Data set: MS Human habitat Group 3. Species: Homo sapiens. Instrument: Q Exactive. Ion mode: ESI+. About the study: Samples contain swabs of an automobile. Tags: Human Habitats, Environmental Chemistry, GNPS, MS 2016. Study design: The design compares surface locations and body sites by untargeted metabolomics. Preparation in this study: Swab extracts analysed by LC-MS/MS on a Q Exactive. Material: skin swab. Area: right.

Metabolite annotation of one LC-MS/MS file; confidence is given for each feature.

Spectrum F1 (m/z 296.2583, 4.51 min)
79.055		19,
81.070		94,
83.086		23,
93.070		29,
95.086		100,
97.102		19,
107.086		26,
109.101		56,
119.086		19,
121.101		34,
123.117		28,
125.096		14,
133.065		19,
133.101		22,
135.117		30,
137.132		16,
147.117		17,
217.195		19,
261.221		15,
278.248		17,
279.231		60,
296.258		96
Composition C18H34NO2+; not identified further. Confidence 1.00.
Assigned peaks: 296.258: precursor; 278.248: C18H32NO+ loss of H2O; 261.221: C18H29O+ loss of H2O + NH3; 217.195: C16H25+ loss of C2H9NO2; 147.117: C11H15+; 137.132: C10H17+; 135.117: C10H15+; 133.065: C9H9O+; 125.096: C8H13O+; 123.117: C9H15+; 121.101: C9H13+; 119.086: C9H11+; 109.101: C8H13+; 107.086: C8H11+; 97.102: C7H13+; 95.086: C7H11+; 93.070: C7H9+; 83.086: C6H11+; 81.070: C6H9+; 79.055: C6H7+

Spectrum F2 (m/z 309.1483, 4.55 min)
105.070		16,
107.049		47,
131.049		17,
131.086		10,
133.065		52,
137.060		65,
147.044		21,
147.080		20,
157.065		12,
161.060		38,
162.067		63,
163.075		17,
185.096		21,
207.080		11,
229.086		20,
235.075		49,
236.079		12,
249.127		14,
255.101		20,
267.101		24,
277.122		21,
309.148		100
Composition C20H21O3+; not identified further. Confidence 0.98.
Assigned peaks: 309.148: precursor; 277.122: C19H17O2+ loss of CH4O; 267.101: C17H15O3+ loss of C3H6; 255.101: C16H15O3+ loss of C4H6; 249.127: C18H17O+ loss of C2H4O2; 235.075: C16H11O2+ loss of C4H10O; 229.086: C14H13O3+ loss of C6H8; 207.080: C15H11O+; 185.096: C13H13O+; 163.075: C10H11O2+; 162.067: C10H10O2+•; 161.060: C10H9O2+; 157.065: C11H9O+; 147.080: C10H11O+; 147.044: C9H7O2+; 137.060: C8H9O2+; 133.065: C9H9O+; 131.086: C10H11+; 131.049: C9H7O+; 107.049: C7H7O+; 105.070: C8H9+

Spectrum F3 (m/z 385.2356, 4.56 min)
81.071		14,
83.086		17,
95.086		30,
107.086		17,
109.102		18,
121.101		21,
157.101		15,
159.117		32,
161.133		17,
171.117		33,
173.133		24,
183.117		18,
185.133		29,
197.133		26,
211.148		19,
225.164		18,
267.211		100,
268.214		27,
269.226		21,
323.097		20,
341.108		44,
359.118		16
Composition C24H33O4+; not identified further. Confidence 1.00.
Assigned peaks: 269.226: C20H29+; 267.211: C20H27+; 225.164: C17H21+; 211.148: C16H19+; 197.133: C15H17+; 185.133: C14H17+; 183.117: C14H15+; 173.133: C13H17+; 171.117: C13H15+; 161.133: C12H17+; 159.117: C12H15+; 157.101: C12H13+; 121.101: C9H13+; 109.102: C8H13+; 107.086: C8H11+; 95.086: C7H11+; 83.086: C6H11+; 81.071: C6H9+

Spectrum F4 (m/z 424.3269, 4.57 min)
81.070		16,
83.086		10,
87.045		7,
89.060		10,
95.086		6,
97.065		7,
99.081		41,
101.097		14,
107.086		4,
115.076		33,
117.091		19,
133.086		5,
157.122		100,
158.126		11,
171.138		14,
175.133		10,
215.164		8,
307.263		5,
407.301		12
C21H46NO7+; most likely C21H42O7 as [M+NH4]+. No structure assigned. Confidence 0.92.
Assigned peaks: 407.301: C21H43O7+ loss of NH3; 307.263: C20H35O2+; 215.164: C12H23O3+; 175.133: C9H19O3+; 171.138: C10H19O2+; 157.122: C9H17O2+; 117.091: C6H13O2+; 115.076: C6H11O2+; 107.086: C8H11+; 101.097: C6H13O+; 99.081: C6H11O+; 97.065: C6H9O+; 95.086: C7H11+; 89.060: C4H9O2+; 87.045: C4H7O2+; 83.086: C6H11+; 81.070: C6H9+
Possible structures for C21H42O7 [M+NH4]+ (probability): C=CCOCC(C)OCC(C)OCC(C)OCC(C)OCC(C)OCC(C)O 0.17; C=CCOCCCOCCCOCCCOCCCOCCCOCCCO (in silico) 0.04; not listed 0.79

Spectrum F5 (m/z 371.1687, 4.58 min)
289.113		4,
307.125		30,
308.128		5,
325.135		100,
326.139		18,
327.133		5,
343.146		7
Unassigned.

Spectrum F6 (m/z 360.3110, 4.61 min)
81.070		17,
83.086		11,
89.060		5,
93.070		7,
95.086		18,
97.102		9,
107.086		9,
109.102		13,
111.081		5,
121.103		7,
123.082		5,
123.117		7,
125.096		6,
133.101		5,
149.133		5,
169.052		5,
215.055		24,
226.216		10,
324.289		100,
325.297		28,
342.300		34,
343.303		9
Ion formula probably C20H42NO4+. Confidence 0.82.
Assigned peaks: 342.300: C20H40NO3+ loss of H2O; 324.289: C20H38NO2+ loss of 2 H2O; 226.216: C14H28NO+; 149.133: C11H17+; 125.096: C8H13O+; 123.117: C9H15+; 111.081: C7H11O+; 109.102: C8H13+; 107.086: C8H11+; 97.102: C7H13+; 95.086: C7H11+; 93.070: C7H9+; 83.086: C6H11+; 81.070: C6H9+

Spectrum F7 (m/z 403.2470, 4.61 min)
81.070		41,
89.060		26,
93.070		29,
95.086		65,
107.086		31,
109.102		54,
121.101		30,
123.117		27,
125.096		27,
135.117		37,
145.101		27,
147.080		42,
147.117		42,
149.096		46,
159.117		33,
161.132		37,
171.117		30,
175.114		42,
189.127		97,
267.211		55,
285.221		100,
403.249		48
Composition C24H35O5+; not identified further. Confidence 1.00.
Assigned peaks: 403.249: precursor; 285.221: C20H29O+; 267.211: C20H27+; 189.127: C13H17O+; 171.117: C13H15+; 161.132: C12H17+; 159.117: C12H15+; 149.096: C10H13O+; 147.117: C11H15+; 147.080: C10H11O+; 145.101: C11H13+; 135.117: C10H15+; 125.096: C8H13O+; 123.117: C9H15+; 121.101: C9H13+; 109.102: C8H13+; 107.086: C8H11+; 95.086: C7H11+; 93.070: C7H9+; 81.070: C6H9+

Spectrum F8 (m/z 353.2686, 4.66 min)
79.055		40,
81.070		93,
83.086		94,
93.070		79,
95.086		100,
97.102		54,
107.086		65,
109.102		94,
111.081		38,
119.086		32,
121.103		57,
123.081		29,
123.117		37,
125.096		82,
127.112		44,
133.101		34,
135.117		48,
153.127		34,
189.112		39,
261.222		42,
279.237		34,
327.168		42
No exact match. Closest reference: FA 18:2;O ([M+H]+ 297.2424), shifted by +56.0262 (+C3H4O). (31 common, 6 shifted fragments) Formula C21H36O4, [M+H]+. The scaffold is a hypothesis.
Assigned peaks: 261.222: C18H29O+ loss of C3H8O3; 189.112: C9H17O4+; 153.127: C10H17O+; 135.117: C10H15+; 127.112: C8H15O+; 125.096: C8H13O+; 123.117: C9H15+; 123.081: C8H11O+; 119.086: C9H11+; 111.081: C7H11O+; 109.102: C8H13+; 107.086: C8H11+; 97.102: C7H13+; 95.086: C7H11+; 93.070: C7H9+; 83.086: C6H11+; 81.070: C6H9+; 79.055: C6H7+

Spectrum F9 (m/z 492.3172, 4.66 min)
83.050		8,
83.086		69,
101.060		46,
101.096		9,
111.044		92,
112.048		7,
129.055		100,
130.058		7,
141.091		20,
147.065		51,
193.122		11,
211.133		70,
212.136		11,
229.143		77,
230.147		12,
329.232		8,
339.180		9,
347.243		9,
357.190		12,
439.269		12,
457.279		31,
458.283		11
C24H46NO9+; most likely C24H42O9 as [M+NH4]+. No structure assigned. Confidence 0.98.
Assigned peaks: 457.279: C24H41O8+ loss of H2O + NH3; 439.269: C24H39O7+ loss of 2 H2O + NH3; 347.243: C18H35O6+; 329.232: C18H33O5+; 229.143: C12H21O4+; 211.133: C12H19O3+; 193.122: C12H17O2+; 147.065: C6H11O4+; 141.091: C8H13O2+; 129.055: C6H9O3+; 111.044: C6H7O2+; 101.096: C6H13O+; 101.060: C5H9O2+; 83.086: C6H11+; 83.050: C5H7O+
Possible structures for C24H42O9 [M+NH4]+ (probability): O=C(O)CCCCC(=O)OCCCCCCOC(=O)CCCCC(=O)OCCCCCCO (in silico) 0.15; not listed 0.85

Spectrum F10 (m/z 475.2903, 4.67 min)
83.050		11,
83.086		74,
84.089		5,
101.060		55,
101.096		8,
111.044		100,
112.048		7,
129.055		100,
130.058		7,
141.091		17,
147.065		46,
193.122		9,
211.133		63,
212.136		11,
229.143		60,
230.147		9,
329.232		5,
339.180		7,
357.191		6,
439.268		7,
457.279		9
C24H43O9+; most likely C24H42O9 as [M+H]+. No structure assigned. Confidence 0.94.
Assigned peaks: 457.279: C24H41O8+ loss of H2O; 439.268: C24H39O7+ loss of 2 H2O; 357.191: C18H29O7+; 329.232: C18H33O5+; 229.143: C12H21O4+; 211.133: C12H19O3+; 193.122: C12H17O2+; 147.065: C6H11O4+; 141.091: C8H13O2+; 129.055: C6H9O3+; 111.044: C6H7O2+; 101.096: C6H13O+; 101.060: C5H9O2+; 83.086: C6H11+; 83.050: C5H7O+
Possible structures for C24H42O9 [M+H]+ (probability): O=C(O)CCCCC(=O)OCCCCCCOC(=O)CCCCC(=O)OCCCCCCO (in silico) 0.12; not listed 0.88

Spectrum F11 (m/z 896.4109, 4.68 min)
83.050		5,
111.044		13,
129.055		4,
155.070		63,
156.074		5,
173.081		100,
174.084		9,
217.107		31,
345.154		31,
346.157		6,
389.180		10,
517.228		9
No confident match or formula.

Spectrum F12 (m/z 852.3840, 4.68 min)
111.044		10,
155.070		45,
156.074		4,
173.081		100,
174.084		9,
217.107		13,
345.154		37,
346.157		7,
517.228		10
No confident match or formula.

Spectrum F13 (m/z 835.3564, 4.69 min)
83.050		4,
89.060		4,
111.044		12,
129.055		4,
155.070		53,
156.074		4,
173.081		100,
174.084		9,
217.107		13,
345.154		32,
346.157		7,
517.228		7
No confident match or formula.

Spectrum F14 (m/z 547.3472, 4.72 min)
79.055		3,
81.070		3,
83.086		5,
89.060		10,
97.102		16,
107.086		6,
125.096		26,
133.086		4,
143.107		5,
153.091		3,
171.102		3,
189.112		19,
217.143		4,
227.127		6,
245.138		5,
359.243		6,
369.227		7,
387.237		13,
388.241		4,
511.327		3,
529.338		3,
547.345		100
Unassigned.

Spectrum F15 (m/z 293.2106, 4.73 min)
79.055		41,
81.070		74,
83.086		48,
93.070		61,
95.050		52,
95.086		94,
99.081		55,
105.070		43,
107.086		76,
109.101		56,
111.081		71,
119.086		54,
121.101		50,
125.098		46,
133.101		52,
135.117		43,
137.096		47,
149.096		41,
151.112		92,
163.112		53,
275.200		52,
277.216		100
Not annotated.

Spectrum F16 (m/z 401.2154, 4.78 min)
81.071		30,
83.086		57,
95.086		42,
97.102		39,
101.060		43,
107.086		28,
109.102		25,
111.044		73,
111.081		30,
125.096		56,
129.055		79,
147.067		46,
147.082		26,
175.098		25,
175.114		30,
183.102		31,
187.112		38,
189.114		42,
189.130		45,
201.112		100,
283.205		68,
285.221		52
Composition C20H33O8+; not identified further. Confidence 0.91.
Assigned peaks: 201.112: C10H17O4+; 187.112: C13H15O+; 183.102: C10H15O3+; 129.055: C6H9O3+; 125.096: C8H13O+; 111.081: C7H11O+; 111.044: C6H7O2+; 109.102: C8H13+; 107.086: C8H11+; 101.060: C5H9O2+; 97.102: C7H13+; 95.086: C7H11+; 83.086: C6H11+; 81.071: C6H9+

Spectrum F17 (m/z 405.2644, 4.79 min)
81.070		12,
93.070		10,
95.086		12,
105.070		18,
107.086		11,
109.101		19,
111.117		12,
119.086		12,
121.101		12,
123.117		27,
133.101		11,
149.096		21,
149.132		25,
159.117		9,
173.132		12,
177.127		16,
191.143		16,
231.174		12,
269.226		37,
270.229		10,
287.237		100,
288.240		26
Composition C24H37O5+; not identified further. Confidence 1.00.
Assigned peaks: 287.237: C20H31O+; 269.226: C20H29+; 231.174: C16H23O+; 191.143: C13H19O+; 177.127: C12H17O+; 173.132: C13H17+; 159.117: C12H15+; 149.132: C11H17+; 149.096: C10H13O+; 123.117: C9H15+; 121.101: C9H13+; 119.086: C9H11+; 111.117: C8H15+; 109.101: C8H13+; 107.086: C8H11+; 105.070: C8H9+; 95.086: C7H11+; 93.070: C7H9+; 81.070: C6H9+

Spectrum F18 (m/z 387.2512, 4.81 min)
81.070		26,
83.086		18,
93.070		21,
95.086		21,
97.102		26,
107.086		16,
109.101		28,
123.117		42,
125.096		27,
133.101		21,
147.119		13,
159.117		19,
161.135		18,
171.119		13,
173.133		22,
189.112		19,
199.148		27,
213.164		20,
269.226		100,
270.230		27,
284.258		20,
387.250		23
Ion formula probably C24H35O4+. Confidence 0.79.
Assigned peaks: 387.250: precursor; 269.226: C20H29+; 213.164: C16H21+; 199.148: C15H19+; 189.112: C9H17O4+; 173.133: C13H17+; 159.117: C12H15+; 125.096: C8H13O+; 123.117: C9H15+; 109.101: C8H13+; 107.086: C8H11+; 97.102: C7H13+; 95.086: C7H11+; 93.070: C7H9+; 83.086: C6H11+; 81.070: C6H9+

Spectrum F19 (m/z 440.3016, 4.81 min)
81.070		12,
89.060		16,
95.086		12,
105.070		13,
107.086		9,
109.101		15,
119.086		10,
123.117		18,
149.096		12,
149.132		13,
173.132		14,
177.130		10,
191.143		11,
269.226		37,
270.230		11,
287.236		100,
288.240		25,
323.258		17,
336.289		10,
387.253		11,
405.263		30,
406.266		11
C24H42NO6+; most likely C24H38O6 as [M+NH4]+. No structure assigned. Likely class: Prenol lipids. Confidence 0.99.
Assigned peaks: 405.263: C24H37O5+ loss of H2O + NH3; 387.253: C24H35O4+ loss of 2 H2O + NH3; 336.289: C21H38NO2+; 323.258: C20H35O3+; 287.236: C20H31O+; 191.143: C13H19O+; 173.132: C13H17+; 149.132: C11H17+; 149.096: C10H13O+; 123.117: C9H15+; 119.086: C9H11+; 109.101: C8H13+; 107.086: C8H11+; 105.070: C8H9+; 95.086: C7H11+; 81.070: C6H9+

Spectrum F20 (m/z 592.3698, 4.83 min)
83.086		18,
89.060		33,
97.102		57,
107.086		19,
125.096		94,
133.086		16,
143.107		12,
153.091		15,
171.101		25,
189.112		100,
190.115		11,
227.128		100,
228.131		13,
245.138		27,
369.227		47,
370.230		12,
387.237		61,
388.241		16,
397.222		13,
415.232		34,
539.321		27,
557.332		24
C29H54NO11+; most likely C29H50O11 as [M+NH4]+. No structure assigned. Confidence 0.99.
Assigned peaks: 557.332: C29H49O10+ loss of H2O + NH3; 539.321: C29H47O9+ loss of 2 H2O + NH3; 415.232: C21H35O8+; 387.237: C20H35O7+; 369.227: C20H33O6+; 245.138: C12H21O5+; 227.128: C12H19O4+; 189.112: C9H17O4+; 171.101: C9H15O3+; 153.091: C9H13O2+; 143.107: C8H15O2+; 125.096: C8H13O+; 107.086: C8H11+; 97.102: C7H13+; 89.060: C4H9O2+; 83.086: C6H11+

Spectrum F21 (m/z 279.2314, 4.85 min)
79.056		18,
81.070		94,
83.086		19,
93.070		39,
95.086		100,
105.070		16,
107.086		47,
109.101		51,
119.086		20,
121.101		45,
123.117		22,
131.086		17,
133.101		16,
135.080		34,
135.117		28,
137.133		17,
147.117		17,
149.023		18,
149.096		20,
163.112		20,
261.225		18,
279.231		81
Composition C18H31O2+; not identified further. Confidence 1.00.
Assigned peaks: 279.231: precursor; 163.112: C11H15O+; 149.096: C10H13O+; 147.117: C11H15+; 137.133: C10H17+; 135.117: C10H15+; 135.080: C9H11O+; 131.086: C10H11+; 123.117: C9H15+; 121.101: C9H13+; 119.086: C9H11+; 109.101: C8H13+; 107.086: C8H11+; 105.070: C8H9+; 95.086: C7H11+; 93.070: C7H9+; 83.086: C6H11+; 81.070: C6H9+

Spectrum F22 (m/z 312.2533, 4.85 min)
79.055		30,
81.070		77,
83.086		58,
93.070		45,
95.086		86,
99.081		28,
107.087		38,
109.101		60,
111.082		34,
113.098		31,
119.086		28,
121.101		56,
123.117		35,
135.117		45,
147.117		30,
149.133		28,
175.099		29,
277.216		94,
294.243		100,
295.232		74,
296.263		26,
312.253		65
Composition C18H34NO3+; not identified further. Confidence 1.00.
Assigned peaks: 312.253: precursor; 294.243: C18H32NO2+ loss of H2O; 277.216: C18H29O2+ loss of H2O + NH3; 149.133: C11H17+; 147.117: C11H15+; 135.117: C10H15+; 123.117: C9H15+; 121.101: C9H13+; 119.086: C9H11+; 109.101: C8H13+; 99.081: C6H11O+; 95.086: C7H11+; 93.070: C7H9+; 83.086: C6H11+; 81.070: C6H9+; 79.055: C6H7+

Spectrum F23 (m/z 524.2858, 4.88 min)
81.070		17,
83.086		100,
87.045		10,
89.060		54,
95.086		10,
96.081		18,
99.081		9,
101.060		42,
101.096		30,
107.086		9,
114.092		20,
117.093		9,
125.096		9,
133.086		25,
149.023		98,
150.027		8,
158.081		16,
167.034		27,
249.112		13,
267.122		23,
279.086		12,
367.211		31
Precursor ion composition C27H42NO9+; no structure assigned.
Assigned peaks: 367.211: C20H31O6+; 279.086: C14H15O6+; 267.122: C14H19O5+; 249.112: C14H17O4+; 167.034: C8H7O4+; 158.081: C7H12NO3+; 149.023: C8H5O3+; 125.096: C8H13O+; 114.092: C6H12NO+; 107.086: C8H11+; 101.096: C6H13O+; 101.060: C5H9O2+; 99.081: C6H11O+; 96.081: C6H10N+; 95.086: C7H11+; 89.060: C4H9O2+; 87.045: C4H7O2+; 83.086: C6H11+; 81.070: C6H9+

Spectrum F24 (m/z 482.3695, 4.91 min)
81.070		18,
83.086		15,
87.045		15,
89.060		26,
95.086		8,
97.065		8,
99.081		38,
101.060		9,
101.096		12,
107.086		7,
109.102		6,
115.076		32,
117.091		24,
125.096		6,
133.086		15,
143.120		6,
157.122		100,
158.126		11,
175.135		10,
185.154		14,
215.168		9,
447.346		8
C24H52NO8+; most likely C24H48O8 as [M+NH4]+. No structure assigned. Confidence 0.91.
Assigned peaks: 185.154: C11H21O2+; 157.122: C9H17O2+; 125.096: C8H13O+; 117.091: C6H13O2+; 115.076: C6H11O2+; 109.102: C8H13+; 107.086: C8H11+; 101.096: C6H13O+; 101.060: C5H9O2+; 99.081: C6H11O+; 97.065: C6H9O+; 95.086: C7H11+; 89.060: C4H9O2+; 87.045: C4H7O2+; 83.086: C6H11+; 81.070: C6H9+

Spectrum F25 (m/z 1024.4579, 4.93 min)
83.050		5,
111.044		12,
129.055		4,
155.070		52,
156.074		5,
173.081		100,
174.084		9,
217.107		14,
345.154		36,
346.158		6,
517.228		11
Unknown.
